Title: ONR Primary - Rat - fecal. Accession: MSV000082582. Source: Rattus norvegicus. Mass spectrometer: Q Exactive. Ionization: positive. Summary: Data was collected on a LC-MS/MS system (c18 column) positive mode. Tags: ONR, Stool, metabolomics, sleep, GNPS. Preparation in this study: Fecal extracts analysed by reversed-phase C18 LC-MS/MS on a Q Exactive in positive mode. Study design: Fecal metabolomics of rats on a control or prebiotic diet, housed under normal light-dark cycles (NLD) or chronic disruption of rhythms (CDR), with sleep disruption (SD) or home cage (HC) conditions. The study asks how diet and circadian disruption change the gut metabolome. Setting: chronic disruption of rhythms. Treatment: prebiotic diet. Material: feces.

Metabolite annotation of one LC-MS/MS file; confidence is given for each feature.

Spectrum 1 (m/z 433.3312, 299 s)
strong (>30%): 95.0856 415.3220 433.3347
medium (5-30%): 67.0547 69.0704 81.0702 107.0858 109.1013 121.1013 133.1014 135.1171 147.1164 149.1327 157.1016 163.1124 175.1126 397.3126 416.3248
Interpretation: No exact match. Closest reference: ChenoDeoxyCholic acid, CC(CCC(=O)O)C1CCC2C3C(O)CC4CC(O)CCC4(C)C3CCC12C ([M+H-H2O]+ 375.2894), shifted by +58.0419 (+C3H6O). 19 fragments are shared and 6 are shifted. That gives C27H45O4+. Treat the relationship as a lead only.
Peak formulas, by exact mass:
  67.0547: C5H7+
  69.0704: C5H9+
  81.0702: C6H9+
  95.0856: C7H11+
  107.0858: C8H11+
  109.1013: C8H13+
  121.1013: C9H13+
  133.1014: C10H13+
  135.1171: C10H15+
  147.1164: C11H15+
  149.1327: C11H17+
  157.1016: C12H13+
  163.1124: C11H15O+
  175.1126: C12H15O+
  415.3220: C27H43O3+ (loss of H2O)
  433.3347: C27H45O4+ (precursor)

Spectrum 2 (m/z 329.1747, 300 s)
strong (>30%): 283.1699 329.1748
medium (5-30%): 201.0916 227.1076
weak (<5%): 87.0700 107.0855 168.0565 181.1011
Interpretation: Likely formula C20H24O4 ([M+H]+, ion C20H25O4+).
Structure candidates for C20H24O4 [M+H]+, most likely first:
  CC1OC(=O)c2cc3c(cc21)CCC1C(C)(C(=O)O)CCCC31C 0.19
  Cc1c2c(cc3c1CCC1C(C)(C(=O)O)CCCC31C)OC(=O)C2 (in silico) 0.05
  CC1(C(=O)O)CCCC2(C)C3=C(CCC12)C(=O)c1occc1CC3 0.04
  something else 0.72
Peak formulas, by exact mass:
  107.0855: C8H11+
  168.0565: C12H8O+•
  181.1011: C14H13+ (loss of C6H12O4)
  201.0916: C13H13O2+ (loss of C7H12O2)
  227.1076: C15H15O2+ (loss of C5H10O2)
  283.1699: C19H23O2+ (loss of CH2O2)
  329.1748: C20H25O4+ (precursor)

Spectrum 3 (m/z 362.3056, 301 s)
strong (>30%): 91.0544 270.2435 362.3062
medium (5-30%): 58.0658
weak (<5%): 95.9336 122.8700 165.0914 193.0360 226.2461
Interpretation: Composition C23H40NO2+; not identified further. Class: Benzene and substituted derivatives.
Peak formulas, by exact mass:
  58.0658: C3H8N+
  91.0544: C7H7+
  165.0914: C10H13O2+ (loss of C13H27N)
  270.2435: C16H32NO2+ (loss of C7H8)
  362.3062: C23H40NO2+ (precursor)

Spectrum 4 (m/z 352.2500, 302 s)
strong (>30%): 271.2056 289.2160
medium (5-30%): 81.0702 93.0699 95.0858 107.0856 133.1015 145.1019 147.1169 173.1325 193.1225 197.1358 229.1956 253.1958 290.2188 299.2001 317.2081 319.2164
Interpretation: Likely formula C20H30O4 ([M+NH4]+, ion C20H34NO4+).
Peak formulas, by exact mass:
  81.0702: C6H9+
  93.0699: C7H9+
  95.0858: C7H11+
  107.0856: C8H11+
  133.1015: C10H13+
  145.1019: C11H13+
  147.1169: C11H15+
  173.1325: C13H17+ (loss of C7H17NO4)
  193.1225: C12H17O2+ (loss of C8H17NO2)
  229.1956: C17H25+ (loss of C3H9NO4)
  253.1958: C19H25+ (loss of CH9NO4)
  271.2056: C19H27O+ (loss of CH7NO3)
  289.2160: C19H29O2+ (loss of CH5NO2)
  299.2001: C20H27O2+ (loss of 2 H2O + NH3)

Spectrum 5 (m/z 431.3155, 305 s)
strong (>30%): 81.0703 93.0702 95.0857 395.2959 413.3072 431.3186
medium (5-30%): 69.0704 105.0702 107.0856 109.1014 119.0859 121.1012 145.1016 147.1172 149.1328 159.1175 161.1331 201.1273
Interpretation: Level 3: related to the [M+H-H2O]+ ion of Deoxycholic acid, CC(CCC(=O)O)C1CCC2C3CCC4CC(O)CCC4(C)C3CC(O)C12C, with +C3H4O (+56.0262 Da). 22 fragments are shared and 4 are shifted. Ion formula C27H43O4+. The link is tentative.
Peak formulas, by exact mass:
  69.0704: C5H9+
  81.0703: C6H9+
  93.0702: C7H9+
  95.0857: C7H11+
  105.0702: C8H9+
  107.0856: C8H11+
  109.1014: C8H13+
  119.0859: C9H11+
  121.1012: C9H13+
  145.1016: C11H13+
  147.1172: C11H15+
  149.1328: C11H17+
  159.1175: C12H15+
  161.1331: C12H17+
  201.1273: C14H17O+
  395.2959: C27H39O2+ (loss of 2 H2O)
  413.3072: C27H41O3+ (loss of H2O)
  431.3186: C27H43O4+ (precursor)

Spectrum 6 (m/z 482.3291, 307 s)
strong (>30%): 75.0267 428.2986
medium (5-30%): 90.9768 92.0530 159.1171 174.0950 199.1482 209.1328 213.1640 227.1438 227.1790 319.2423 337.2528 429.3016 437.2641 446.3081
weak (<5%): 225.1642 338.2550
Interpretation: Likely formula C27H47NO4S ([M+H]+, ion C27H48NO4S+).
Structure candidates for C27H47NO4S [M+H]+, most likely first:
  CSCCNC(=O)CCC(C)C1CCC2C3C(O)CC4CC(O)CCC4(C)C3CC(O)C12C 0.45
  CSCCNC(=O)CCC(C)C1CCC2C3C(O)C(O)C4CC(O)CCC4(C)C3CCC12C 0.14
  CSCCNC(=O)CCC(C)C1C(O)CC2C3C(O)CC4CC(O)CCC4(C)C3CCC21C (in silico) 0.03
  something else 0.38
Peak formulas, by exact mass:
  75.0267: C3H7S+
  92.0530: C3H10NS+
  159.1171: C12H15+
  174.0950: C8H16NOS+
  199.1482: C15H19+
  209.1328: C16H17+
  213.1640: C16H21+
  225.1642: C17H21+
  227.1438: C16H19O+
  227.1790: C17H23+
  319.2423: C24H31+ (loss of C3H17NO4S)
  337.2528: C24H33O+ (loss of C3H15NO3S)
  428.2986: C27H42NOS+ (loss of 3 H2O)
  446.3081: C27H44NO2S+ (loss of 2 H2O)

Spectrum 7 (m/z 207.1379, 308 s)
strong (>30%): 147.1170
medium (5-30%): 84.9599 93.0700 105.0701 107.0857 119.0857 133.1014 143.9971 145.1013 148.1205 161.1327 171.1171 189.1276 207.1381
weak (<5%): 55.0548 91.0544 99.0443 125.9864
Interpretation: Composition C13H19O2+; not identified further.
Peak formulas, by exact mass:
  55.0548: C4H7+ (loss of C9H12O2)
  93.0700: C7H9+ (loss of C6H10O2)
  105.0701: C8H9+ (loss of C5H10O2)
  107.0857: C8H11+ (loss of C5H8O2)
  119.0857: C9H11+ (loss of C4H8O2)
  133.1014: C10H13+ (loss of C3H6O2)
  145.1013: C11H13+ (loss of C2H6O2)
  147.1170: C11H15+ (loss of C2H4O2)
  161.1327: C12H17+ (loss of CH2O2)
  171.1171: C13H15+ (loss of 2 H2O)
  189.1276: C13H17O+ (loss of H2O)
  207.1381: C13H19O2+ (precursor)

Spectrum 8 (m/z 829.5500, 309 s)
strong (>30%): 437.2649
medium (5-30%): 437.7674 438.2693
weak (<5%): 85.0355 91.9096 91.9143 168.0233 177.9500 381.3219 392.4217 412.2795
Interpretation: Unknown.
